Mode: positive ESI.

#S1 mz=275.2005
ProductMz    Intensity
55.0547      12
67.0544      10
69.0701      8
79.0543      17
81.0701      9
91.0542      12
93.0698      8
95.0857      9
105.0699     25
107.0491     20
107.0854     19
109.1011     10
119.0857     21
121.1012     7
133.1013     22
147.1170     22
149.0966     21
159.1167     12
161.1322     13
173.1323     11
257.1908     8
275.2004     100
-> Ion formula C18H27O2+; adduct and structure open. Eluted at 496 s.
Fragment ions: 55.0547 C4H7+; 67.0544 C5H7+; 69.0701 C5H9+; 79.0543 C6H7+; 81.0701 C6H9+; 91.0542 C7H7+; 93.0698 C7H9+; 95.0857 C7H11+; 105.0699 C8H9+; 107.0491 C7H7O+; 107.0854 C8H11+; 109.1011 C8H13+; 119.0857 C9H11+; 121.1012 C9H13+; 133.1013 C10H13+; 147.1170 C11H15+; 149.0966 C10H13O+; 159.1167 C12H15+; 161.1322 C12H17+; 173.1323 C13H17+; 257.1908 C18H25O+; 275.2004 precursor

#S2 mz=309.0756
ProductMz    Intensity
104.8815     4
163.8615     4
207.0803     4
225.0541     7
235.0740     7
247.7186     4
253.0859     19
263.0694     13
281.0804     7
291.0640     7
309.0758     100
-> Ion formula C18H13O5+; adduct and structure open. Eluted at 493 s.
Fragment ions: 207.0803 C15H11O+; 225.0541 C14H9O3+; 253.0859 C16H13O3+; 263.0694 C17H11O3+; 281.0804 C17H13O4+; 309.0758 precursor
Structure candidates for C18H12O5 [M+H]+, most likely first: CC12OC1Cc1c(cc(O)c3c1C(=O)c1cccc(O)c1-3)C2=O (in silico), p=0.06; 1,10,12-trihydroxy-2-methylnaphtho[1,2-c]isochromen-6-one, Cc1ccc2c(c(O)cc3c2oc(=O)c2cccc(O)c23)c1O, p=0.04; Fluostatin K, CC1(O)C=Cc2c(cc(O)c3c2C(=O)c2cccc(O)c2-3)C1=O, p=0.03; not listed, p=0.87

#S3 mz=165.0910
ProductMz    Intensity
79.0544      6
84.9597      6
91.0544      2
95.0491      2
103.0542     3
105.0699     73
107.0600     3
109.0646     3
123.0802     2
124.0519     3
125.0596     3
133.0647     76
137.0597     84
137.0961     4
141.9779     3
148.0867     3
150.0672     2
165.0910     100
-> Putatively Isoeugenol (C10H12O2, [M+H]+): CC=Cc1ccc(O)c(OC)c1 A positional isomer or stereoisomer could give the same spectrum. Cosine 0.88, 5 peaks. Eluted at 458 s.
Fragment ions: 105.0699 C8H9+; 109.0646 C7H9O+; 133.0647 C9H9O+; 137.0597 C8H9O2+; 165.0910 precursor

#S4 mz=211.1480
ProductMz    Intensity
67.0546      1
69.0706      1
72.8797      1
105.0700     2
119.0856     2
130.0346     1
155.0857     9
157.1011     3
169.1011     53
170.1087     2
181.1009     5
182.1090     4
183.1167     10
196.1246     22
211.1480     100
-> Ion formula C16H19+; adduct and structure open. Eluted at 506 s.
Fragment ions: 105.0700 C8H9+; 119.0856 C9H11+; 155.0857 C12H11+; 157.1011 C12H13+; 169.1011 C13H13+; 181.1009 C14H13+; 183.1167 C14H15+; 196.1246 C15H16+•; 211.1480 precursor

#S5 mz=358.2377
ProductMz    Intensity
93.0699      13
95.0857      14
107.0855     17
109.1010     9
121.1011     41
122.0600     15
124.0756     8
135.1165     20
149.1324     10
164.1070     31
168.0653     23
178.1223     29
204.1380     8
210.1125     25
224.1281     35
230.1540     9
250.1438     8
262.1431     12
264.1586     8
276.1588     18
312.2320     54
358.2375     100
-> Ion formula C22H32NO3+; adduct and structure open. Eluted at 497 s.
Fragment ions: 93.0699 C7H9+; 95.0857 C7H11+; 107.0855 C8H11+; 109.1010 C8H13+; 121.1011 C9H13+; 122.0600 C7H8NO+; 124.0756 C7H10NO+; 135.1165 C10H15+; 149.1324 C11H17+; 164.1070 C10H14NO+; 168.0653 C8H10NO3+; 178.1223 C11H16NO+; 204.1380 C13H18NO+; 210.1125 C11H16NO3+; 224.1281 C12H18NO3+; 230.1540 C15H20NO+; 250.1438 C14H20NO3+; 262.1431 C15H20NO3+; 264.1586 C15H22NO3+; 276.1588 C16H22NO3+; 312.2320 C21H30NO+; 358.2375 precursor

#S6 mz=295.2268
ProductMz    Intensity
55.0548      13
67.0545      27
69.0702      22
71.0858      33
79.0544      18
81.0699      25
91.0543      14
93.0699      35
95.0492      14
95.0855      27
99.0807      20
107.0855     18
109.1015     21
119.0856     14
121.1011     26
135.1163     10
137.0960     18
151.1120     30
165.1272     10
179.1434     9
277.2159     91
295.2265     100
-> C18H31O3+; most likely C18H30O3 as [M+H]+. No structure assigned. Eluted at 470 s.
Fragment ions: 55.0548 C4H7+; 67.0545 C5H7+; 69.0702 C5H9+; 71.0858 C5H11+; 79.0544 C6H7+; 81.0699 C6H9+; 91.0543 C7H7+; 93.0699 C7H9+; 95.0492 C6H7O+; 95.0855 C7H11+; 99.0807 C6H11O+; 107.0855 C8H11+; 109.1015 C8H13+; 119.0856 C9H11+; 121.1011 C9H13+; 135.1163 C10H15+; 137.0960 C9H13O+; 151.1120 C10H15O+; 165.1272 C11H17O+; 179.1434 C12H19O+; 277.2159 C18H29O2+; 295.2265 precursor

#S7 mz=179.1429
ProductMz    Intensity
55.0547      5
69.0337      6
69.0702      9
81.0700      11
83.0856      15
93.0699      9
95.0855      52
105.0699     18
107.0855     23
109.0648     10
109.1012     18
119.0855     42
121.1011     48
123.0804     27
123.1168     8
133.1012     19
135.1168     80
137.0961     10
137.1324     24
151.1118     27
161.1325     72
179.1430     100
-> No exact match. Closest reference: Dihydrojasmonic Acid, CCCCCC1C(=O)CCC1CC(=O)O ([M+H-2H2O]+ 177.1274), shifted by +2.0157 (+H2). That gives C12H19O+. Likely change: two more hydrogens (a reduced form). The formula is firmer than the structure. Eluted at 462 s.
Fragment ions: 55.0547 C4H7+; 69.0337 C4H5O+; 69.0702 C5H9+; 81.0700 C6H9+; 83.0856 C6H11+; 93.0699 C7H9+; 95.0855 C7H11+; 105.0699 C8H9+; 107.0855 C8H11+; 109.0648 C7H9O+; 109.1012 C8H13+; 119.0855 C9H11+; 121.1011 C9H13+; 123.0804 C8H11O+; 123.1168 C9H15+; 133.1012 C10H13+; 135.1168 C10H15+; 137.0961 C9H13O+; 137.1324 C10H17+; 151.1118 C10H15O+; 161.1325 C12H17+; 179.1430 precursor

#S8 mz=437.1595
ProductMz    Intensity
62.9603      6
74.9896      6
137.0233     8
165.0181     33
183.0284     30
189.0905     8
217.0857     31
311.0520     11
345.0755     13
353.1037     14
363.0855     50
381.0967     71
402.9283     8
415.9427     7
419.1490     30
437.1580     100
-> Ion formula C25H25O7+; adduct and structure open. Eluted at 498 s.
Fragment ions: 137.0233 C7H5O3+; 165.0181 C8H5O4+; 183.0284 C8H7O5+; 189.0905 C12H13O2+; 217.0857 C13H13O3+; 363.0855 C21H15O6+; 381.0967 C21H17O7+; 419.1490 C25H23O6+; 437.1580 precursor

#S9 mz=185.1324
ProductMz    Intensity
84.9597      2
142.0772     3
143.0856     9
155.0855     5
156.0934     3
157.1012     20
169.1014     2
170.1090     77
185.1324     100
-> Ion formula C14H17+; adduct and structure open. Eluted at 507 s.
Fragment ions: 143.0856 C11H11+; 155.0855 C12H11+; 157.1012 C12H13+; 170.1090 C13H14+•; 185.1324 precursor

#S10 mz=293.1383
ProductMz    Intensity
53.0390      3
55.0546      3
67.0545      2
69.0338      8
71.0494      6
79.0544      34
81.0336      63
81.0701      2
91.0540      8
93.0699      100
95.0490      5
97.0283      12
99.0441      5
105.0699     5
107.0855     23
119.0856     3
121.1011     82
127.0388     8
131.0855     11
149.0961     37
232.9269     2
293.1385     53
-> Ion formula C16H21O5+; adduct and structure open. Eluted at 499 s.
Fragment ions: 69.0338 C4H5O+; 71.0494 C4H7O+; 79.0544 C6H7+; 81.0336 C5H5O+; 91.0540 C7H7+; 93.0699 C7H9+; 95.0490 C6H7O+; 97.0283 C5H5O2+; 99.0441 C5H7O2+; 105.0699 C8H9+; 107.0855 C8H11+; 121.1011 C9H13+; 127.0388 C6H7O3+; 131.0855 C10H11+; 149.0961 C10H13O+; 293.1385 precursor

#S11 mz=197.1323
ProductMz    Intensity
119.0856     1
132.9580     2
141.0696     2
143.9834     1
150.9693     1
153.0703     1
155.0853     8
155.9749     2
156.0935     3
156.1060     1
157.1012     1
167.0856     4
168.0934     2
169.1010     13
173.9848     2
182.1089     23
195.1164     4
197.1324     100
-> Ion formula C15H17+; adduct and structure open. Eluted at 507 s.
Fragment ions: 119.0856 C9H11+; 141.0696 C11H9+; 153.0703 C12H9+; 155.0853 C12H11+; 156.0935 C12H12+•; 157.1012 C12H13+; 167.0856 C13H11+; 169.1010 C13H13+; 182.1089 C14H14+•; 197.1324 precursor

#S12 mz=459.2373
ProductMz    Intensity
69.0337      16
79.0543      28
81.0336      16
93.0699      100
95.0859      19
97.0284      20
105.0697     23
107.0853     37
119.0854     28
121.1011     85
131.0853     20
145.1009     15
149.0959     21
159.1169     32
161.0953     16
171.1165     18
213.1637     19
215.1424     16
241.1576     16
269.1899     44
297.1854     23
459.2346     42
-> Ion formula C26H35O7+; adduct and structure open. Eluted at 498 s.
Fragment ions: 69.0337 C4H5O+; 79.0543 C6H7+; 81.0336 C5H5O+; 93.0699 C7H9+; 95.0859 C7H11+; 97.0284 C5H5O2+; 105.0697 C8H9+; 107.0853 C8H11+; 119.0854 C9H11+; 121.1011 C9H13+; 131.0853 C10H11+; 145.1009 C11H13+; 149.0959 C10H13O+; 159.1169 C12H15+; 161.0953 C11H13O+; 171.1165 C13H15+; 213.1637 C16H21+; 215.1424 C15H19O+; 269.1899 C19H25O+; 297.1854 C20H25O2+; 459.2346 precursor

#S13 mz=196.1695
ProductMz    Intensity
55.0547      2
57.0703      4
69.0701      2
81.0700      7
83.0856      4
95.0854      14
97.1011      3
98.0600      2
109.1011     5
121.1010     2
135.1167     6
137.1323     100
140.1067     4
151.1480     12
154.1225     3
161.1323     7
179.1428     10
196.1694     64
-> Ion formula C12H22NO+; adduct and structure open. Eluted at 461 s.
Fragment ions: 81.0700 C6H9+; 95.0854 C7H11+; 109.1011 C8H13+; 135.1167 C10H15+; 137.1323 C10H17+; 151.1480 C11H19+; 161.1323 C12H17+; 179.1428 C12H19O+; 196.1694 precursor

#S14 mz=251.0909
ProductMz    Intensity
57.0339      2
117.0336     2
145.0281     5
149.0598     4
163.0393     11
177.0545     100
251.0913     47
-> Ion formula C13H15O5+; adduct and structure open. Eluted at 481 s.
Fragment ions: 145.0281 C9H5O2+; 149.0598 C9H9O2+; 163.0393 C9H7O3+; 177.0545 C10H9O3+; 251.0913 precursor
Structure candidates, most likely first: COc1cc(C=CC(=O)OCC2CO2)ccc1O as [M+H]+, p=0.17; 1-feruloyl-glycerol, COc1cc(C=CC(=O)OCC(O)CO)ccc1O as [M+H-H2O]+, p=0.16; not listed, p=0.67

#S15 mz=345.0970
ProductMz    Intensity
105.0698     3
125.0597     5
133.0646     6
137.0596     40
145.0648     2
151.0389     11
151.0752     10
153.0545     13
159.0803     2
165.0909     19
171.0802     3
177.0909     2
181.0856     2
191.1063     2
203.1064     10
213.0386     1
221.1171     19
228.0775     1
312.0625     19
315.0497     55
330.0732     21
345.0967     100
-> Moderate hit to Nevadensin, COc1ccc(-c2cc(=O)c3c(O)c(OC)c(O)c(OC)c3o2)cc1; C18H16O7 as [M+H]+. The formula is firmer than the structure. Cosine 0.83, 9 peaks. Eluted at 457 s.
Fragment ions: 137.0596 C8H9O2+; 151.0752 C9H11O2+; 153.0545 C8H9O3+; 165.0909 C10H13O2+; 312.0625 C17H12O6+•; 315.0497 C16H11O7+; 330.0732 C17H14O7+•; 345.0967 precursor

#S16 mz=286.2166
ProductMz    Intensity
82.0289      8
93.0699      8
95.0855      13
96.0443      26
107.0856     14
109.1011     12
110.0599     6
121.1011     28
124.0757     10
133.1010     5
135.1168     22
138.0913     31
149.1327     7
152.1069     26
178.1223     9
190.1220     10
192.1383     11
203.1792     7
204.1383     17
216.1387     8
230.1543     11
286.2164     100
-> Ion formula C19H28NO+; adduct and structure open. Eluted at 455 s.
Fragment ions: 82.0289 C4H4NO+; 93.0699 C7H9+; 95.0855 C7H11+; 96.0443 C5H6NO+; 107.0856 C8H11+; 109.1011 C8H13+; 110.0599 C6H8NO+; 121.1011 C9H13+; 124.0757 C7H10NO+; 133.1010 C10H13+; 135.1168 C10H15+; 138.0913 C8H12NO+; 149.1327 C11H17+; 152.1069 C9H14NO+; 178.1223 C11H16NO+; 190.1220 C12H16NO+; 192.1383 C12H18NO+; 203.1792 C15H23+; 204.1383 C13H18NO+; 216.1387 C14H18NO+; 230.1543 C15H20NO+; 286.2164 precursor

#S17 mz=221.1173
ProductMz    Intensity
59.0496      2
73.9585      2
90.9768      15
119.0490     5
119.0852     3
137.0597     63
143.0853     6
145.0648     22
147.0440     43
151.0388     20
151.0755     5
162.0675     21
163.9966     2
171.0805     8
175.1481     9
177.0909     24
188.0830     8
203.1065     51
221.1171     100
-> Ion formula C13H17O3+; adduct and structure open. Eluted at 450 s.
Fragment ions: 119.0490 C8H7O+; 119.0852 C9H11+; 137.0597 C8H9O2+; 143.0853 C11H11+; 145.0648 C10H9O+; 147.0440 C9H7O2+; 151.0388 C8H7O3+; 151.0755 C9H11O2+; 162.0675 C10H10O2+•; 171.0805 C12H11O+; 177.0909 C11H13O2+; 188.0830 C12H12O2+•; 203.1065 C13H15O2+; 221.1171 precursor

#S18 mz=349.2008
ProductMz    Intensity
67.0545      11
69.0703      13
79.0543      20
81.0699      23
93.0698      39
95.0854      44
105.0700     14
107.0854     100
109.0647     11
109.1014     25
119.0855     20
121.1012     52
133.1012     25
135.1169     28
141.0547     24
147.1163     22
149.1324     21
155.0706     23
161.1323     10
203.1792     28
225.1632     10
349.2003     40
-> Formula only (level 4): C20H28O5, [M+H]+. Eluted at 499 s.
Fragment ions: 67.0545 C5H7+; 69.0703 C5H9+; 79.0543 C6H7+; 81.0699 C6H9+; 93.0698 C7H9+; 95.0854 C7H11+; 105.0700 C8H9+; 107.0854 C8H11+; 109.0647 C7H9O+; 109.1014 C8H13+; 119.0855 C9H11+; 121.1012 C9H13+; 133.1012 C10H13+; 135.1169 C10H15+; 141.0547 C7H9O3+; 147.1163 C11H15+; 149.1324 C11H17+; 155.0706 C8H11O3+; 161.1323 C12H17+; 203.1792 C15H23+; 225.1632 C17H21+; 349.2003 precursor

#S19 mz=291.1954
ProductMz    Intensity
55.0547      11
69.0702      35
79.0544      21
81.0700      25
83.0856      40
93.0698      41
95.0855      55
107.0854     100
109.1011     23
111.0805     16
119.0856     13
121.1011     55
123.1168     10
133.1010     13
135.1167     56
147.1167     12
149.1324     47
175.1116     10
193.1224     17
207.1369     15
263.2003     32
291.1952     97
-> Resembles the [M+H-H2O]+ spectrum of FA 18:3;O (m/z 277.2162); the precursor differs by +O -H2. That gives C18H27O3+. Suggests CH2 oxidized to a carbonyl. The formula is firmer than the structure. Eluted at 494 s.
Fragment ions: 55.0547 C4H7+; 69.0702 C5H9+; 79.0544 C6H7+; 81.0700 C6H9+; 83.0856 C6H11+; 93.0698 C7H9+; 95.0855 C7H11+; 107.0854 C8H11+; 109.1011 C8H13+; 111.0805 C7H11O+; 119.0856 C9H11+; 121.1011 C9H13+; 123.1168 C9H15+; 133.1010 C10H13+; 135.1167 C10H15+; 147.1167 C11H15+; 149.1324 C11H17+; 175.1116 C12H15O+; 291.1952 precursor

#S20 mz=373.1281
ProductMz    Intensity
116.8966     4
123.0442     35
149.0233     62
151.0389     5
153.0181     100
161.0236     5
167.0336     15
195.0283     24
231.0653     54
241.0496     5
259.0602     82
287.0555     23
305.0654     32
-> Ion formula C20H21O7+; adduct and structure open. Likely class: Flavonoids. Eluted at 490 s.
Fragment ions: 123.0442 C7H7O2+; 149.0233 C8H5O3+; 151.0389 C8H7O3+; 153.0181 C7H5O4+; 161.0236 C9H5O3+; 167.0336 C8H7O4+; 195.0283 C9H7O5+; 231.0653 C13H11O4+; 241.0496 C14H9O4+; 259.0602 C14H11O5+; 287.0555 C15H11O6+; 305.0654 C15H13O7+

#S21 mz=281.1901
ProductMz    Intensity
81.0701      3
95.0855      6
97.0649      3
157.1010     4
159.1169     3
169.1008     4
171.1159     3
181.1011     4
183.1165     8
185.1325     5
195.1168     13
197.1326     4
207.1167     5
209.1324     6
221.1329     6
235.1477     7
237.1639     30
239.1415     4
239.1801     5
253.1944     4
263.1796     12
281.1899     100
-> Ion formula C20H25O+; adduct and structure open. Eluted at 502 s.
Fragment ions: 81.0701 C6H9+; 95.0855 C7H11+; 97.0649 C6H9O+; 157.1010 C12H13+; 159.1169 C12H15+; 169.1008 C13H13+; 171.1159 C13H15+; 181.1011 C14H13+; 183.1165 C14H15+; 185.1325 C14H17+; 195.1168 C15H15+; 197.1326 C15H17+; 207.1167 C16H15+; 209.1324 C16H17+; 221.1329 C17H17+; 235.1477 C18H19+; 237.1639 C18H21+; 239.1801 C18H23+; 253.1944 C19H25+; 263.1796 C20H23+; 281.1899 precursor

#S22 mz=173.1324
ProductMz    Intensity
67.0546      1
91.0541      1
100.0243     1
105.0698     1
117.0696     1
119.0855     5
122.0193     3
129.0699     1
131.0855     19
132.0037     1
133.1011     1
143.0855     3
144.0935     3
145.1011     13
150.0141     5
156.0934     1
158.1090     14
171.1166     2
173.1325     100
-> Ion formula C13H17+; adduct and structure open. Eluted at 506 s.
Fragment ions: 67.0546 C5H7+; 105.0698 C8H9+; 119.0855 C9H11+; 129.0699 C10H9+; 131.0855 C10H11+; 133.1011 C10H13+; 143.0855 C11H11+; 144.0935 C11H12+•; 145.1011 C11H13+; 158.1090 C12H14+•; 173.1325 precursor

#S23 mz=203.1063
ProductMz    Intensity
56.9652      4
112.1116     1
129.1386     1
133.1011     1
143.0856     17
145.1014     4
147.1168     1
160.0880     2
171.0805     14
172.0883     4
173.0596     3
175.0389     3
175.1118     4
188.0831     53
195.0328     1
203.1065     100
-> Ion formula C13H15O2+; adduct and structure open. Eluted at 465 s.
Fragment ions: 143.0856 C11H11+; 145.1014 C11H13+; 171.0805 C12H11O+; 173.0596 C11H9O2+; 175.1118 C12H15O+; 188.0831 C12H12O2+•; 203.1065 precursor

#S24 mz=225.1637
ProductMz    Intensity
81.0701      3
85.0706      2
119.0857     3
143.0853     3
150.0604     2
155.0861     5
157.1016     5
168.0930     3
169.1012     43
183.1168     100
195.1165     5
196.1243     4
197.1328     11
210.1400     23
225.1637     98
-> Ion formula C17H21+; adduct and structure open. Eluted at 506 s.
Fragment ions: 155.0861 C12H11+; 157.1016 C12H13+; 169.1012 C13H13+; 183.1168 C14H15+; 195.1165 C15H15+; 197.1328 C15H17+; 210.1400 C16H18+•; 225.1637 precursor

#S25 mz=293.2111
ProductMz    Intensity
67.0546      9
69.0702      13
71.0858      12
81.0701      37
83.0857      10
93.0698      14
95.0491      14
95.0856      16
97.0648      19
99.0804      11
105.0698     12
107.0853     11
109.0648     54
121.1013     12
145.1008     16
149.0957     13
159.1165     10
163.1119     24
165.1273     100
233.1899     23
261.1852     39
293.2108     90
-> Ion formula C18H29O3+; adduct and structure open. Eluted at 490 s.
Fragment ions: 67.0546 C5H7+; 69.0702 C5H9+; 71.0858 C5H11+; 81.0701 C6H9+; 83.0857 C6H11+; 93.0698 C7H9+; 95.0491 C6H7O+; 95.0856 C7H11+; 97.0648 C6H9O+; 99.0804 C6H11O+; 105.0698 C8H9+; 107.0853 C8H11+; 109.0648 C7H9O+; 121.1013 C9H13+; 145.1008 C11H13+; 149.0957 C10H13O+; 159.1165 C12H15+; 163.1119 C11H15O+; 165.1273 C11H17O+; 233.1899 C16H25O+; 261.1852 C17H25O2+; 293.2108 precursor

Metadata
Acquired on: Q Exactive
Preparation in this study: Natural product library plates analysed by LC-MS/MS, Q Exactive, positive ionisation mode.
Sample metadata: method: Q Exactive, positive mode; material: natural product library plate
Title: NIH NPAC ACONN Natural Products - Q-Exactive - Positive
